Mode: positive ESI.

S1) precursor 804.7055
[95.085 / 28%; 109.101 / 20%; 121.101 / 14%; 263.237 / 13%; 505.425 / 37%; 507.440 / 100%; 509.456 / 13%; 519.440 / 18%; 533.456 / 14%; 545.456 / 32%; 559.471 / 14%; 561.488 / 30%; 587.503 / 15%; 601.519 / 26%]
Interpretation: Lipid: TG 47:3 (C50H90O6, [M+NH4]+). tR 1576 s.
Peaks:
601.519 C39H69O4+
587.503 C38H67O4+
561.488 C36H65O4+
559.471 C36H63O4+
545.456 C35H61O4+
533.456 C34H61O4+
519.440 C33H59O4+
509.456 C32H61O4+
507.440 C32H59O4+
505.425 C32H57O4+
263.237 C18H31O+
121.101 C9H13+
109.101 C8H13+
95.085 C7H11+

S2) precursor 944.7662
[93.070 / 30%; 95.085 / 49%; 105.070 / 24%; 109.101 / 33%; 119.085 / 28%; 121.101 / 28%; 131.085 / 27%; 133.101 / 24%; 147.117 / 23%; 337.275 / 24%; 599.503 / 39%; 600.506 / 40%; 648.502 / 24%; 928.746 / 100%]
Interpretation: triacylglycerol; TG 58:10; C61H98O6; [M+NH4]+. Only the total of carbons and double bonds is known. tR 1579 s.
Peaks:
599.503 C39H67O4+
337.275 C21H37O3+
147.117 C11H15+
133.101 C10H13+
131.085 C10H11+
121.101 C9H13+
119.085 C9H11+
109.101 C8H13+
105.070 C8H9+
95.085 C7H11+
93.070 C7H9+

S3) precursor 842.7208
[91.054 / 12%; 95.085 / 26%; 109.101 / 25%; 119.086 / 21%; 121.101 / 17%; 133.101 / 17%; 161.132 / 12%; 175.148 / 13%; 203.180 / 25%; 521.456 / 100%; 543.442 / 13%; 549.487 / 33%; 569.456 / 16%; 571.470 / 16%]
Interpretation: triacylglycerol; TG 50:5; C53H92O6; [M+NH4]+. tR 1581 s.
Peaks:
571.470 C37H63O4+
569.456 C37H61O4+
549.487 C35H65O4+
543.442 C35H59O4+
521.456 C33H61O4+
203.180 C15H23+
175.148 C13H19+
161.132 C12H17+
133.101 C10H13+
121.101 C9H13+
119.086 C9H11+
109.101 C8H13+
95.085 C7H11+
91.054 C7H7+

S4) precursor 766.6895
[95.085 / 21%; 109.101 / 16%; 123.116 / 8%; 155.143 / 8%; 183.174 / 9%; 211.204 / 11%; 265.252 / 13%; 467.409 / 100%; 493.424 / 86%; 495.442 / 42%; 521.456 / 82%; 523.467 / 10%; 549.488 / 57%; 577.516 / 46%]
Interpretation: Level 3: TG 44:1 | C47H88O6 | [M+NH4]+. tR 1583 s.
Peaks:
549.488 C35H65O4+
521.456 C33H61O4+
495.442 C31H59O4+
493.424 C31H57O4+
467.409 C29H55O4+
265.252 C18H33O+
183.174 C12H23O+
155.143 C10H19O+
109.101 C8H13+
95.085 C7H11+

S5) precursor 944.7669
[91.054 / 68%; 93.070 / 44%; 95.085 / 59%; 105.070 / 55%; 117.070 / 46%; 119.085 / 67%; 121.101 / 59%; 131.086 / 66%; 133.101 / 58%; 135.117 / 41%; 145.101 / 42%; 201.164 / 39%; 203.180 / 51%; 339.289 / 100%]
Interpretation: C61H102NO6+; most likely C61H98O6 as [M+NH4]+. No structure assigned. Class: Glycerolipids. Confidence 0.98. tR 1588 s.
Peaks:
339.289 C21H39O3+
203.180 C15H23+
201.164 C15H21+
145.101 C11H13+
135.117 C10H15+
133.101 C10H13+
131.086 C10H11+
121.101 C9H13+
119.085 C9H11+
117.070 C9H9+
105.070 C8H9+
95.085 C7H11+
93.070 C7H9+
91.054 C7H7+

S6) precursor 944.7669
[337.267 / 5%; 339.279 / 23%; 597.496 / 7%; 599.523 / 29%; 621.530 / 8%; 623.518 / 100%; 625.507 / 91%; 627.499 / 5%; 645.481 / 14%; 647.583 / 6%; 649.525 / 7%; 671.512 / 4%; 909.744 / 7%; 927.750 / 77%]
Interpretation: The ion is C61H102NO6+. Confidence 0.92. tR 1589 s.
Peaks:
627.499 C40H67O5+
625.507 C40H67NO4+•
623.518 C45H67O+
599.523 C36H71O6+

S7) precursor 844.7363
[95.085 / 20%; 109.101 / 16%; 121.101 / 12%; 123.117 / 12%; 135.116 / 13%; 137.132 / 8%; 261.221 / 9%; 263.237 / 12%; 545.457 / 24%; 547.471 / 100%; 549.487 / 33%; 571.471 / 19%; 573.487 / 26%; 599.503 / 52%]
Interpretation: Lipid: TG 50:4 (C53H94O6, [M+NH4]+). tR 1599 s.
Peaks:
599.503 C39H67O4+
573.487 C37H65O4+
571.471 C37H63O4+
549.487 C35H65O4+
547.471 C35H63O4+
545.457 C35H61O4+
263.237 C18H31O+
261.221 C18H29O+
137.132 C10H17+
135.116 C10H15+
123.117 C9H15+
121.101 C9H13+
109.101 C8H13+
95.085 C7H11+

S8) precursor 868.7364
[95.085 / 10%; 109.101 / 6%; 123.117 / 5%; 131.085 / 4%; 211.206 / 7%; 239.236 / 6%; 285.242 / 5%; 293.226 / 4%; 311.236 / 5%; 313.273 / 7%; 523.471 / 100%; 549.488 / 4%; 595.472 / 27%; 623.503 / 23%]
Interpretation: Level 3: TG 52:6 | C55H94O6 | [M+NH4]+. tR 1602 s.
Peaks:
623.503 C41H67O4+
595.472 C39H63O4+
523.471 C33H63O4+
313.273 C19H37O3+
311.236 C22H31O+
285.242 C17H33O3+
239.236 C16H31O+
211.206 C14H27O+
131.085 C10H11+
123.117 C9H15+
109.101 C8H13+
95.085 C7H11+

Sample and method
Organism or sample type: Homo sapiens
Study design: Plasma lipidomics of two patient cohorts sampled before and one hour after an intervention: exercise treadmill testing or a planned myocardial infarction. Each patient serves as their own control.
Sample: method: LC-MS positive mode, Orbitrap Velos, CSH column; extract: modified Folch chloroform/methanol; material: plasma
Dataset: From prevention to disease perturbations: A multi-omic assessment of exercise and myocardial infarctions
